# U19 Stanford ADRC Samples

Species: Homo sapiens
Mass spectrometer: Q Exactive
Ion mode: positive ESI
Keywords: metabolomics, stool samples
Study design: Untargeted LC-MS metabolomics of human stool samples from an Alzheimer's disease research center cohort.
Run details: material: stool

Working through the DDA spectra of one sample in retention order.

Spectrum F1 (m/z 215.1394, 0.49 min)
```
55.0548 = 3 <C4H7+>
70.0655 = 11 <C4H8N+ pyrrolinium (proline/pyrrolidine immonium)>
72.0811 = 61 <C4H10N+ valine immonium>
73.0844 = 2
116.0708 = 100 <C5H10NO2+ loss of C5H9NO>
117.0741 = 6
198.0766 = 2
215.1392 = 10 <C10H19N2O3+ precursor>
```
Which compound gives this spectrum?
Valylproline, C10H18N2O3, [M+H]+, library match (level 2). SMILES O=C(C(N)C(C)C)N1CCCC1C(=O)O. Compound class: Organic acids and derivatives / Carboxylic acids and derivatives.

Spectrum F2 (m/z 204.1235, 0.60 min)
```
70.0655 = 18 <C4H8N+>
72.0811 = 16 <C4H10N+>
81.0337 = 11 <C5H5O+>
81.0701 = 8 <C6H9+>
84.0809 = 17 <C5H10N+>
86.0602 = 12 <C4H8NO+>
86.0966 = 40 <C5H12N+>
98.0602 = 8 <C5H8NO+>
100.0758 = 100 <C5H10NO+>
102.0551 = 8 <C4H8NO2+>
102.0915 = 11 <C5H12NO+>
109.0650 = 11 <C7H9O+ loss of C2H9NO3>
123.0806 = 8 <C8H11O+ loss of CH7NO3>
125.0600 = 9 <C7H9O2+ loss of C2H9NO2>
126.0552 = 11 <C6H8NO2+ loss of C3H10O2>
132.1022 = 32 <C6H14NO2+ loss of C3H4O2>
134.0451 = 9 <C4H8NO4+ loss of C5H10>
136.0761 = 17 <C8H10NO+ loss of CH8O3>
140.0709 = 11 <C7H10NO2+ loss of C2H8O2>
140.1437 = 11
142.0865 = 8 <C7H12NO2+ loss of C2H6O2>
144.0657 = 9 <C6H10NO3+ loss of C3H8O>
154.0865 = 44 <C8H12NO2+ loss of CH6O2>
157.1335 = 9
158.0814 = 13 <C7H12NO3+ loss of C2H6O>
158.1177 = 61 <C8H16NO2+ loss of CH2O2>
158.1541 = 33
160.0970 = 15 <C7H14NO3+ loss of C2H4O>
168.1022 = 9 <C9H14NO2+ loss of 2 H2O>
168.1385 = 11
169.0861 = 9 <C9H13O3+ loss of H2O + NH3>
171.0654 = 14
185.1652 = 18
186.1129 = 17 <C9H16NO3+ loss of H2O>
186.1492 = 11
204.1229 = 11 <C9H18NO4+ precursor>
```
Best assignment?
Composition C9H18NO4+; not identified further.

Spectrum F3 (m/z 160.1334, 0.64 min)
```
55.0547 = 8 <C4H7+>
59.0496 = 1
60.0812 = 26 <C3H10N+>
83.0493 = 4 <C5H7O+ loss of C3H11NO>
100.0394 = 2
100.0758 = 47 <C5H10NO+ loss of C3H8O>
101.0599 = 39 <C5H9O2+ loss of C3H9N>
102.0632 = 2
113.9639 = 5
131.9746 = 1
160.1333 = 100 <C8H18NO2+ precursor>
```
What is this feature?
Composition C8H18NO2+; not identified further. Class: Carboxylic acids and derivatives.

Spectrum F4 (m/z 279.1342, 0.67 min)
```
70.0655 = 15 <C4H8N+ pyrrolinium (proline/pyrrolidine immonium)>
72.0811 = 4 <C4H10N+>
91.0543 = 3 <C7H7+ benzyl/tropylium>
100.1122 = 10
114.0552 = 4 <C5H8NO2+>
116.0709 = 99 <C5H10NO2+>
117.0742 = 5
117.1388 = 2
119.0494 = 5 <C8H7O+>
120.0811 = 3 <C8H10N+ phenylalanine immonium>
121.0651 = 2 <C8H9O+>
136.0761 = 100 <C8H10NO+ tyrosine immonium>
137.0794 = 8
147.0443 = 4 <C9H7O2+>
218.1178 = 2
236.1284 = 4
262.1076 = 4 <C14H16NO4+ loss of NH3>
279.1341 = 19 <C14H19N2O4+ precursor>
```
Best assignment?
Neutral formula C14H18N2O4 ([M+H]+); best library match tyrosyl-proline, SMILES NC(Cc1ccc(O)cc1)C(=O)N1CCCC1C(=O)O. Isomers are not excluded. Compound class: Carboxylic acids and derivatives.

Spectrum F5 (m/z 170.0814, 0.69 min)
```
55.0548 = 2
69.0339 = 3
69.0703 = 2
70.0655 = 25 <C4H8N+>
79.0544 = 3
81.0701 = 4
84.0446 = 5 <C4H6NO+ loss of C4H6O2>
86.0966 = 5 <C5H12N+ loss of C3O3>
95.0493 = 4 <C6H7O+ loss of C2H5NO2>
96.0809 = 13 <C6H10N+ loss of C2H2O3>
97.0649 = 3
98.0602 = 2
100.1122 = 7
106.0653 = 4
109.0651 = 4 <C7H9O+ loss of CH3NO2>
110.0604 = 2
111.0443 = 4
111.0807 = 4 <C7H11O+ loss of CHNO2>
113.0598 = 2
114.0916 = 6 <C6H12NO+ loss of C2O2>
123.0803 = 4
124.0761 = 100 <C7H10NO+ loss of CH2O2>
125.0600 = 3
125.0794 = 6
125.0966 = 2
126.0552 = 4 <C6H8NO2+ loss of C2H4O>
128.0709 = 2
129.1026 = 4
138.1030 = 14
142.0866 = 17 <C7H12NO2+ loss of CO>
152.0709 = 34 <C8H10NO2+ loss of H2O>
153.0550 = 2
153.0663 = 2
153.0739 = 3
153.0913 = 4
170.0814 = 71 <C8H12NO3+ precursor>
```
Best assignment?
Composition C8H12NO3+; not identified further.

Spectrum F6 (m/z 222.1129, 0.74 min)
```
58.0656 = 27 <C3H8N+>
80.0497 = 7 <C5H6N+>
81.0337 = 6 <C5H5O+>
83.0493 = 4 <C5H7O+>
87.0442 = 4 <C4H7O2+>
89.0599 = 5
91.0543 = 9 <C7H7+>
93.0699 = 6 <C7H9+>
97.0649 = 12 <C6H9O+>
108.0446 = 78 <C6H6NO+>
111.0442 = 7 <C6H7O2+>
119.0494 = 24 <C8H7O+>
120.0808 = 6 <C8H10N+>
121.0651 = 7 <C8H9O+>
123.0806 = 5 <C8H11O+ loss of C4H5NO2>
135.0443 = 5 <C8H7O2+ loss of C4H9NO>
136.0762 = 4 <C8H10NO+ loss of C4H6O2>
141.0914 = 39 <C8H13O2+ loss of C4H3NO>
142.0947 = 5
149.0712 = 5
158.0965 = 14 <C11H12N+ loss of CH2O2 + H2O>
159.1017 = 8
160.0395 = 10 <C9H6NO2+ loss of C3H10O>
163.0389 = 8 <C9H7O3+ loss of C3H9N>
165.0549 = 9 <C9H9O3+ loss of C3H7N>
176.1073 = 76 <C11H14NO+ loss of CH2O2>
177.0663 = 28
177.1112 = 9
178.0502 = 28 <C9H8NO3+ loss of C3H8>
178.0864 = 9 <C10H12NO2+ loss of C2H4O>
178.1230 = 25 <C11H16NO+ loss of CO2>
205.0725 = 8
205.0977 = 4
206.0451 = 23
206.0813 = 5 <C11H12NO3+ loss of CH4>
222.1127 = 100 <C12H16NO3+ precursor>
```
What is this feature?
Ion C12H16NO3+, likely [M+H]+ of C12H15NO3; structure open.
Candidates for C12H15NO3 [M+H]+, with the chance of each: 2-(cyclopropylamino)-3-(4-hydroxyphenyl)propanoic acid, O=C(O)C(Cc1ccc(O)cc1)NC1CC1, p=0.44 | CCC(C)C1C(=O)OCc2ccc(C=O)n21, p=0.16 | 3-(4-hydroxyphenyl)-2-(prop-1-enylamino)propanoic acid, CC=CNC(Cc1ccc(O)cc1)C(=O)O, p=0.09 | something else, p=0.31

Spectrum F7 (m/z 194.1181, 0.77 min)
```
58.0656 = 3
89.0598 = 5
102.0551 = 5 <C4H8NO2+ loss of C7H8>
103.0544 = 4
107.0493 = 3
131.0495 = 7 <C9H7O+ loss of C2H9NO>
133.0287 = 2
135.0443 = 2
148.1124 = 100 <C10H14N+ loss of CH2O2>
149.0600 = 3
149.1156 = 10
194.1181 = 60 <C11H16NO2+ precursor>
```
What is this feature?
Ion C11H16NO2+, likely [M+H]+ of C11H15NO2; structure open. Class: Carboxylic acids and derivatives.
Candidates for C11H15NO2 [M+H]+, with the chance of each: N,N-Dimethyl-phenylalanine, CN(C)C(Cc1ccccc1)C(=O)O, p=0.35 | something else, p=0.65

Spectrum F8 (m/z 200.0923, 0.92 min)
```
67.0546 = 4
81.0701 = 3
86.0602 = 3
91.0543 = 4 <C7H7+>
93.0700 = 4
95.0493 = 9 <C6H7O+>
99.0442 = 2
109.0650 = 10 <C7H9O+ loss of C2H5NO3>
111.0442 = 2
111.0806 = 7 <C7H11O+ loss of C2H3NO3>
112.0759 = 3
119.0858 = 2
123.0443 = 23 <C7H7O2+ loss of C2H7NO2>
123.0794 = 7
125.0601 = 2
136.0761 = 3
137.0601 = 49 <C8H9O2+ loss of CH5NO2>
137.0965 = 2
138.0635 = 4
139.0759 = 3
154.0866 = 7 <C8H12NO2+ loss of CH2O2>
155.0705 = 12 <C8H11O3+ loss of CH3NO>
156.1020 = 4 <C8H14NO2+ loss of CO2>
164.0709 = 3
165.0549 = 100 <C9H9O3+ loss of H2O + NH3>
166.0582 = 10
182.0816 = 10 <C9H12NO3+ loss of H2O>
183.0656 = 91 <C9H11O4+ loss of NH3>
184.0690 = 9
184.0974 = 2
200.0923 = 20 <C9H14NO4+ precursor>
```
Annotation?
Composition C9H14NO4+; not identified further.
